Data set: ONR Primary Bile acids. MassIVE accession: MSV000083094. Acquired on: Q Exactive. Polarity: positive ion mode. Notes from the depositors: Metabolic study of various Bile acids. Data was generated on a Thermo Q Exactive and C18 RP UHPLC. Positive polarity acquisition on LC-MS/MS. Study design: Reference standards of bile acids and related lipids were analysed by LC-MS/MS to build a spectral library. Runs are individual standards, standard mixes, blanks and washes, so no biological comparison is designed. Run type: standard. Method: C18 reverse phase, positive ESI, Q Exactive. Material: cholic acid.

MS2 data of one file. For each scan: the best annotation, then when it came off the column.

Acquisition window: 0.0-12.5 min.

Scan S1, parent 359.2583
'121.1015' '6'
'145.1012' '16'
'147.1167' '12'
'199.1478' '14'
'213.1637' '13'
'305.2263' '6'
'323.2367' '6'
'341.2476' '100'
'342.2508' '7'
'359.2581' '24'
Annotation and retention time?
Composition C23H35O3+; not identified further. Class: Steroids and steroid derivatives. Confidence 1.00. RT 286 s.
Fragment ions: 359.2581: precursor; 341.2476: C23H33O2+ loss of H2O; 323.2367: C23H31O+ loss of 2 H2O; 305.2263: C23H29+ loss of 3 H2O; 213.1637: C16H21+; 199.1478: C15H19+; 147.1167: C11H15+; 145.1012: C11H13+; 121.1015: C9H13+

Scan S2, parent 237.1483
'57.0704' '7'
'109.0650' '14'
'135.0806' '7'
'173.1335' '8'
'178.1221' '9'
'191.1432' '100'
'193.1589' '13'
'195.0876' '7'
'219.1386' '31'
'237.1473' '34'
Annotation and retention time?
Likely formula C14H20O3 ([M+H]+, ion C14H21O3+). Confidence 0.95. RT 290 s.
Fragment ions: 237.1473: precursor; 219.1386: C14H19O2+ loss of H2O; 193.1589: C13H21O+ loss of CO2; 191.1432: C13H19O+ loss of CH2O2; 173.1335: C13H17+ loss of CH2O2 + H2O; 135.0806: C9H11O+; 109.0650: C7H9O+; 57.0704: C4H9+

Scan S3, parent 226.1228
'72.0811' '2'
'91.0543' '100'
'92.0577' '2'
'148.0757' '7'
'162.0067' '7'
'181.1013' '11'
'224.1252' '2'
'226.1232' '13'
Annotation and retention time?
Composition C15H16NO+; not identified further. Confidence 1.00. RT 304 s.
Fragment ions: 226.1232: precursor; 181.1013: C14H13+ loss of CH3NO; 148.0757: C9H10NO+ loss of C6H6; 91.0543: C7H7+

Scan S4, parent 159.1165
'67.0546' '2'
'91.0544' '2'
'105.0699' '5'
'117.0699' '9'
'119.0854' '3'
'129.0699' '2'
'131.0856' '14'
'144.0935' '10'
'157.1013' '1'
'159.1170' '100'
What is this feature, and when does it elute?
Composition C12H15+; not identified further. Confidence 1.00. RT 296 s.
Fragment ions: 159.1170: precursor; 144.0935: C11H12+•; 131.0856: C10H11+ loss of C2H4; 129.0699: C10H9+ loss of C2H6; 119.0854: C9H11+ loss of C3H4; 117.0699: C9H9+ loss of C3H6; 105.0699: C8H9+ loss of C4H6; 91.0544: C7H7+ loss of C5H8; 67.0546: C5H7+ loss of C7H8

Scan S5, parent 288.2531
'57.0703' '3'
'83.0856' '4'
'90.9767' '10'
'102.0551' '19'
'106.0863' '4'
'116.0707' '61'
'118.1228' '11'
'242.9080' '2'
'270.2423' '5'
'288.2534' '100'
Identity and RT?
Likely formula C16H33NO3 ([M+H]+, ion C16H34NO3+). Confidence 0.74. RT 307 s.
Fragment ions: 288.2534: precursor; 270.2423: C16H32NO2+ loss of H2O; 118.1228: C6H16NO+; 116.0707: C5H10NO2+; 106.0863: C4H12NO2+; 102.0551: C4H8NO2+; 83.0856: C6H11+; 57.0703: C4H9+

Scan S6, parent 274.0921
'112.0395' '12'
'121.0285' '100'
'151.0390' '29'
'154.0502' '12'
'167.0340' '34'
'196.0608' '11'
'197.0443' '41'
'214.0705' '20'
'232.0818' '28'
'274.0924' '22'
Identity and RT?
Likely formula C11H19NO9 ([M+H-2H2O]+, ion C11H16NO7+). Class: Organooxygen compounds. Confidence 0.89. RT 13 s.
Fragment ions: 274.0924: precursor; 232.0818: C9H14NO6+ loss of C2H2O; 214.0705: C9H12NO5+ loss of C2H4O2; 197.0443: C9H9O5+ loss of C2H7NO2; 196.0608: C9H10NO4+ loss of C2H6O3; 167.0340: C8H7O4+; 154.0502: C7H8NO3+; 151.0390: C8H7O3+; 121.0285: C7H5O2+; 112.0395: C5H6NO2+
Ranked candidates: N-acetylneuraminate, CC(=O)NC1C(O)CC(O)(C(=O)O)OC1C(O)C(O)CO as [M+H-2H2O]+: 0.30; 5-N-Acetyl-2-deoxy-2,3-didehydro-neuraminic acid, CC(=O)NC1C(O)C=C(C(=O)O)OC1C(O)C(O)CO as [M+H-H2O]+: 0.21; N-acetyl-2,7-anhydro-alpha-neuraminic acid, CC(=O)NC1C(O)CC2(C(=O)O)OC(C(O)CO)C1O2 as [M+H-H2O]+: 0.04; CC(=O)NC1C2CC(O)(OC1C(O)C(O)CO)C(=O)O2 as [M+H-H2O]+: 0.04; other: 0.41

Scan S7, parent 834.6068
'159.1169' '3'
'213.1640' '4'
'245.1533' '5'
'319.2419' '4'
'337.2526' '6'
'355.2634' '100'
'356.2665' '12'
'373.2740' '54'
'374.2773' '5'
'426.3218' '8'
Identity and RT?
Composition C48H84NO10+; not identified further. Confidence 0.95. RT 298 s.
Fragment ions: 426.3218: C24H44NO5+; 373.2740: C24H37O3+; 355.2634: C24H35O2+; 337.2526: C24H33O+; 245.1533: C16H21O2+

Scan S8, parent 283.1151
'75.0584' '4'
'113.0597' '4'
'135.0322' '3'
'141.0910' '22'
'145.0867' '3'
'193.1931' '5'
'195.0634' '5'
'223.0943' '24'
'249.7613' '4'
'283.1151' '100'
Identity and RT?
Composition C12H20NaO6+; not identified further. Confidence 0.92. RT 252 s.
Fragment ions: 283.1151: precursor; 223.0943: C10H16NaO4+ loss of C2H4O2; 195.0634: C8H12NaO4+ loss of C4H8O2; 145.0867: C7H13O3+; 141.0910: C8H13O2+; 113.0597: C6H9O2+
Ranked candidates for C12H20O6 [M+Na]+: methyl 5-acetyloxy-2-(acetyloxymethyl)hexanoate, COC(=O)C(CCC(C)OC(C)=O)COC(C)=O: 0.11; other: 0.89

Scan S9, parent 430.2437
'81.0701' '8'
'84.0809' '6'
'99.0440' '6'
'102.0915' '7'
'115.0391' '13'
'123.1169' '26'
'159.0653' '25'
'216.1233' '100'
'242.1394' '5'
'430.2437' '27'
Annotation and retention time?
Composition C21H36NO8+; not identified further. Class: Carboxylic acids and derivatives. Confidence 0.99. RT 186 s.
Fragment ions: 430.2437: precursor; 242.1394: C12H20NO4+; 216.1233: C10H18NO4+; 159.0653: C7H11O4+; 123.1169: C9H15+; 115.0391: C5H7O3+; 102.0915: C5H12NO+; 99.0440: C5H7O2+; 84.0809: C5H10N+; 81.0701: C6H9+

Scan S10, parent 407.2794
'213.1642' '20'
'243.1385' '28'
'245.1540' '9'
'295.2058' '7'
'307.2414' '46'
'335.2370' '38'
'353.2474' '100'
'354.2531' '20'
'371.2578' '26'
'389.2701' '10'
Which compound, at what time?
C24H38O5, [M+H]+: 3-alpha-7-beta-12-keto or an isomer (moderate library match). CC(CCC(=O)O)C1CCC2C3C(O)CC4CC(O)CCC4(C)C3CC(=O)C12C. RT 280 s.
Fragment ions: 389.2701: C24H37O4+ loss of H2O; 371.2578: C24H35O3+ loss of 2 H2O; 353.2474: C24H33O2+ loss of 3 H2O; 335.2370: C24H31O+ loss of H8O4; 307.2414: C23H31+; 295.2058: C21H27O+; 245.1540: C16H21O2+; 213.1642: C16H21+

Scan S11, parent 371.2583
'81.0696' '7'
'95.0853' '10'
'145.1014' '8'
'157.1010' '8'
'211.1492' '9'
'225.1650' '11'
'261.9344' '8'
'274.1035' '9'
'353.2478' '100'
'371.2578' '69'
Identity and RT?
Composition C24H35O3+; not identified further. Confidence 1.00. RT 238 s.
Fragment ions: 371.2578: precursor; 353.2478: C24H33O2+ loss of H2O; 225.1650: C17H21+; 211.1492: C16H19+; 157.1010: C12H13+; 145.1014: C11H13+; 95.0853: C7H11+; 81.0696: C6H9+

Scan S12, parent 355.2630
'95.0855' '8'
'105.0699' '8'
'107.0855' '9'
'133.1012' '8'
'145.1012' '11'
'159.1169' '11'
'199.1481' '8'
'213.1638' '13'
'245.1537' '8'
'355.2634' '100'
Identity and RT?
Composition C24H35O2+; not identified further. Class: Steroids and steroid derivatives. Confidence 1.00. RT 297 s.
Fragment ions: 355.2634: precursor; 245.1537: C16H21O2+; 213.1638: C16H21+; 199.1481: C15H19+; 159.1169: C12H15+; 145.1012: C11H13+; 133.1012: C10H13+; 107.0855: C8H11+; 105.0699: C8H9+; 95.0855: C7H11+

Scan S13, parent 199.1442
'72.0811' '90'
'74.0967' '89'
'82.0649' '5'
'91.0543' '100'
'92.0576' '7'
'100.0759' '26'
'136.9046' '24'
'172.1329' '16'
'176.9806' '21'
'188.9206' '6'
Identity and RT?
Composition C10H19N2O2+; not identified further. Confidence 0.92. RT 164 s.
Fragment ions: 172.1329: C9H18NO2+ loss of HCN; 100.0759: C5H10NO+ loss of C5H9NO; 91.0543: C7H7+; 82.0649: C5H8N+; 74.0967: C4H12N+; 72.0811: C4H10N+

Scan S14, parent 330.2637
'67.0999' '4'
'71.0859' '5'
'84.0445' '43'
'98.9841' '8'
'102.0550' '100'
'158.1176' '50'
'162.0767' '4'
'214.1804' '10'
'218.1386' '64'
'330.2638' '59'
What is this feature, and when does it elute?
Likely formula C18H35NO4 ([M+H]+, ion C18H36NO4+). Confidence 0.84. RT 317 s.
Fragment ions: 330.2638: precursor; 218.1386: C10H20NO4+; 214.1804: C12H24NO2+; 162.0767: C6H12NO4+; 158.1176: C8H16NO2+; 102.0550: C4H8NO2+; 84.0445: C4H6NO+; 71.0859: C5H11+

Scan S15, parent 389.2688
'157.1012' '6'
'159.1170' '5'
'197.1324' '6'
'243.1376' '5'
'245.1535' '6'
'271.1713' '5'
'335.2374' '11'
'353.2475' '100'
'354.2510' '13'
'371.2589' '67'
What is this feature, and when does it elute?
Composition C24H37O4+; not identified further. Confidence 1.00. RT 288 s.
Fragment ions: 371.2589: C24H35O3+ loss of H2O; 353.2475: C24H33O2+ loss of 2 H2O; 335.2374: C24H31O+ loss of 3 H2O; 245.1535: C16H21O2+; 243.1376: C16H19O2+; 197.1324: C15H17+; 159.1170: C12H15+; 157.1012: C12H13+

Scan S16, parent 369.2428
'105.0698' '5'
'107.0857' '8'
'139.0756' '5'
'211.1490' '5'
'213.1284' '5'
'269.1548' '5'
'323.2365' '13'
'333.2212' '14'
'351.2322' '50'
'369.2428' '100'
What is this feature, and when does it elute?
Composition C24H33O3+; not identified further. Confidence 0.99. RT 257 s.
Fragment ions: 369.2428: precursor; 351.2322: C24H31O2+ loss of H2O; 333.2212: C24H29O+ loss of 2 H2O; 323.2365: C23H31O+ loss of CH2O2; 269.1548: C18H21O2+; 213.1284: C15H17O+; 211.1490: C16H19+; 139.0756: C8H11O2+; 107.0857: C8H11+; 105.0698: C8H9+

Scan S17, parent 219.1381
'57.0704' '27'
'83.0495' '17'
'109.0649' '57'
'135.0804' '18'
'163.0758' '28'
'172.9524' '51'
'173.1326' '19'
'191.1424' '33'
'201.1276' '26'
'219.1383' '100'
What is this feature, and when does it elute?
Composition C14H19O2+; not identified further. Confidence 1.00. RT 291 s.
Fragment ions: 219.1383: precursor; 201.1276: C14H17O+ loss of H2O; 191.1424: C13H19O+ loss of CO; 173.1326: C13H17+ loss of CH2O2; 163.0758: C10H11O2+ loss of C4H8; 135.0804: C9H11O+ loss of C5H8O; 109.0649: C7H9O+; 83.0495: C5H7O+; 57.0704: C4H9+

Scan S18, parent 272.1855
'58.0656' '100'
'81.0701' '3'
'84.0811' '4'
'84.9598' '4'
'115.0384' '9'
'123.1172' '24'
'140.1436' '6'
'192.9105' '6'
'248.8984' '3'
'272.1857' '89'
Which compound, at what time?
Likely formula C14H25NO4 ([M+H]+, ion C14H26NO4+). Class: Fatty Acyls. Confidence 0.97. RT 132 s.
Fragment ions: 272.1857: precursor; 140.1436: C9H18N+; 123.1172: C9H15+; 115.0384: C5H7O3+; 84.0811: C5H10N+; 58.0656: C3H8N+
Ranked candidates for C14H25NO4 [M+H]+: COC(=O)CCC(=O)OC1CC(C)(C)NC(C)(C)C1: 0.25; CC1(C)CC(OC(=O)CCCC(=O)O)CC(C)(C)N1: 0.23; CC(CC(=O)OC1CC(C)(C)NC(C)(C)C1)C(=O)O: 0.04; other: 0.48

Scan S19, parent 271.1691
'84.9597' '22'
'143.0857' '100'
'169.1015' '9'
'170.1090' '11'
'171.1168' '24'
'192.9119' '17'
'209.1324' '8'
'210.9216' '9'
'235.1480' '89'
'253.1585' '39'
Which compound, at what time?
Composition C18H23O2+; not identified further. Confidence 0.99. RT 277 s.
Fragment ions: 253.1585: C18H21O+ loss of H2O; 235.1480: C18H19+ loss of 2 H2O; 209.1324: C16H17+ loss of C2H6O2; 171.1168: C13H15+; 170.1090: C13H14+•; 169.1015: C13H13+; 143.0857: C11H11+

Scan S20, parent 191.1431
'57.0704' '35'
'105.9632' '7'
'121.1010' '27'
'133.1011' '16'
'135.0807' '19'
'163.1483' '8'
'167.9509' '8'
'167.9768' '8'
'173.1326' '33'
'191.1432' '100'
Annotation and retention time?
Composition C13H19O+; not identified further. Confidence 1.00. RT 291 s.
Fragment ions: 191.1432: precursor; 173.1326: C13H17+ loss of H2O; 163.1483: C12H19+ loss of CO; 135.0807: C9H11O+ loss of C4H8; 133.1011: C10H13+ loss of C3H6O; 121.1010: C9H13+ loss of C4H6O; 57.0704: C4H9+

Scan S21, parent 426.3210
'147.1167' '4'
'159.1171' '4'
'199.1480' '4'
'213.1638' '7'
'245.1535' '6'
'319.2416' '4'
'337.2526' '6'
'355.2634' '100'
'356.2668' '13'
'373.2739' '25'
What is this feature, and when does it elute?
[M+NH4]+, C24H40O5, OC1CCC2(C)C(C1)CC(O)C1C2CC(O)C2(C)C(C(C)CCC(=O)O)CCC12, cholic acid [level 2]. (Lipids and lipid-like molecules / Steroids and steroid derivatives). RT 297 s.
Fragment ions: 373.2739: C24H37O3+ loss of 2 H2O + NH3; 355.2634: C24H35O2+ loss of H9NO3; 337.2526: C24H33O+ loss of H11NO4; 213.1638: C16H21+; 199.1480: C15H19+; 159.1171: C12H15+; 147.1167: C11H15+

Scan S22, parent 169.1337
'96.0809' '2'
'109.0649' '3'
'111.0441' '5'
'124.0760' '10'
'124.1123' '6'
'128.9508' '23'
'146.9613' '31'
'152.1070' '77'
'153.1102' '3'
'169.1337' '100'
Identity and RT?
Composition C9H17N2O+; not identified further. Confidence 0.98. RT 70 s.
Fragment ions: 169.1337: precursor; 152.1070: C9H14NO+ loss of NH3; 124.1123: C8H14N+ loss of CH3NO; 124.0760: C7H10NO+ loss of C2H7N

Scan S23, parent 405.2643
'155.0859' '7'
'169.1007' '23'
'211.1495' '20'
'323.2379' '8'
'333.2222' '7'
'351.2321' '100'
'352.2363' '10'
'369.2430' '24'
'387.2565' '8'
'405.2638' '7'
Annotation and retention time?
Likely formula C24H36O5 ([M+H]+, ion C24H37O5+). Class: Steroids and steroid derivatives. Confidence 0.79. RT 258 s.
Fragment ions: 405.2638: precursor; 369.2430: C24H33O3+ loss of 2 H2O; 351.2321: C24H31O2+ loss of 3 H2O; 333.2222: C24H29O+ loss of H8O4; 323.2379: C23H31O+ loss of CH6O4; 169.1007: C13H13+; 155.0859: C12H11+
Ranked candidates for C24H36O5 [M+H]+: 7beta-hydroxy-3,12-dioxo-5beta-cholan-24-oate, CC(CCC(=O)O)C1CCC2C3C(O)CC4CC(=O)CCC4(C)C3CC(=O)C12C: 0.08; CC(CCC(=O)O)C1CC(=O)C2=C3CCC4CC(O)CCC4(C)C3CC(O)C21C: 0.08; other: 0.84

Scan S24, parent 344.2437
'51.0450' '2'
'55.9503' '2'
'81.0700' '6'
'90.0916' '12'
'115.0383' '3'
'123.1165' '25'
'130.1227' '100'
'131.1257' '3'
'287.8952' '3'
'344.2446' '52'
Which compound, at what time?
Likely formula C18H33NO5 ([M+H]+, ion C18H34NO5+). Confidence 0.93. RT 179 s.
Fragment ions: 344.2446: precursor; 130.1227: C7H16NO+; 123.1165: C9H15+; 90.0916: C4H12NO+; 81.0700: C6H9+

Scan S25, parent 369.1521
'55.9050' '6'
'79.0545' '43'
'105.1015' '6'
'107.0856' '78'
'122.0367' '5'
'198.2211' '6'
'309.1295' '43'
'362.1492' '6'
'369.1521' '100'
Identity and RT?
Likely formula C16H26O8 ([M+Na]+, ion C16H26NaO8+). Class: Carboxylic acids and derivatives. Confidence 0.95. RT 270 s.
Fragment ions: 369.1521: precursor; 107.0856: C8H11+; 79.0545: C6H7+
Ranked candidates for C16H26O8 [M+Na]+: 3,6,8-triacetyloxyoctyl acetate, CC(=O)OCCC(CCC(CCOC(C)=O)OC(C)=O)OC(C)=O: 0.36; [6-acetyloxy-2,5-bis(acetyloxymethyl)hexyl] acetate, CC(=O)OCC(CCC(COC(C)=O)COC(C)=O)COC(C)=O: 0.07; (3,5,6-triacetyloxy-2-methylheptyl) acetate, CC(=O)OCC(C)C(CC(OC(C)=O)C(C)OC(C)=O)OC(C)=O: 0.06; other: 0.51

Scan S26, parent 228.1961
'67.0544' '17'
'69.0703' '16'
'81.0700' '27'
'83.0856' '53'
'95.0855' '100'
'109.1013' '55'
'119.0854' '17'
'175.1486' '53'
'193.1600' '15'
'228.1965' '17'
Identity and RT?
Composition C13H26NO2+; not identified further. Confidence 1.00. RT 280 s.
Fragment ions: 228.1965: precursor; 175.1486: C13H19+ loss of 2 H2O + NH3; 119.0854: C9H11+; 109.1013: C8H13+; 95.0855: C7H11+; 83.0856: C6H11+; 81.0700: C6H9+; 69.0703: C5H9+; 67.0544: C5H7+

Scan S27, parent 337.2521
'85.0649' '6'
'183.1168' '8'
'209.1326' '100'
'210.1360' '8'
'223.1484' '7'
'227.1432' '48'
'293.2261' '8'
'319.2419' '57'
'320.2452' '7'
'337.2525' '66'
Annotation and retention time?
Ion formula probably C24H33O+. Confidence 0.84. RT 297 s.
Fragment ions: 337.2525: precursor; 319.2419: C24H31+ loss of H2O; 293.2261: C22H29+ loss of C2H4O; 227.1432: C16H19O+; 223.1484: C17H19+; 209.1326: C16H17+; 183.1168: C14H15+; 85.0649: C5H9O+

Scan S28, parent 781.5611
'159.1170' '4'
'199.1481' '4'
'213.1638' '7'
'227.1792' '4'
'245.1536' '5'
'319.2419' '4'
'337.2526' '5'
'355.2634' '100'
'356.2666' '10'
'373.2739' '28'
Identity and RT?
Composition C48H77O8+; not identified further. Class: Steroids and steroid derivatives. Confidence 1.00. RT 298 s.
Fragment ions: 373.2739: C24H37O3+; 355.2634: C24H35O2+; 337.2526: C24H33O+; 319.2419: C24H31+; 245.1536: C16H21O2+; 213.1638: C16H21+; 199.1481: C15H19+; 159.1170: C12H15+
Ranked candidates for C24H38O4 [2M+H]+: Apocholic acid, CC(CCC(=O)O)C1CCC2=C3CCC4CC(O)CCC4(C)C3CC(O)C21C: 0.30; 7alpha,12alpha-Dihydroxy-5beta-chol-3-en-24-oic Acid, CC(CCC(=O)O)C1CCC2C3C(O)CC4C=CCCC4(C)C3CC(O)C12C: 0.04; other: 0.66

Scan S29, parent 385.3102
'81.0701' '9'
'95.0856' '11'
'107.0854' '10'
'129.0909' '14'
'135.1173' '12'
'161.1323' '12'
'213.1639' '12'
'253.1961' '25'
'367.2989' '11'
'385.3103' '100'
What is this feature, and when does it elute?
Composition C26H41O2+; not identified further. Confidence 0.99. RT 286 s.
Fragment ions: 385.3103: precursor; 367.2989: C26H39O+ loss of H2O; 253.1961: C19H25+; 213.1639: C16H21+; 161.1323: C12H17+; 135.1173: C10H15+; 129.0909: C7H13O2+; 107.0854: C8H11+; 95.0856: C7H11+; 81.0701: C6H9+

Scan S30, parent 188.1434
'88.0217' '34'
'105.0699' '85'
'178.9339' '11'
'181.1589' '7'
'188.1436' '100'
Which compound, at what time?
Composition C13H18N+; not identified further. Confidence 0.97. RT 310 s.
Fragment ions: 188.1436: precursor; 105.0699: C8H9+ loss of C5H9N
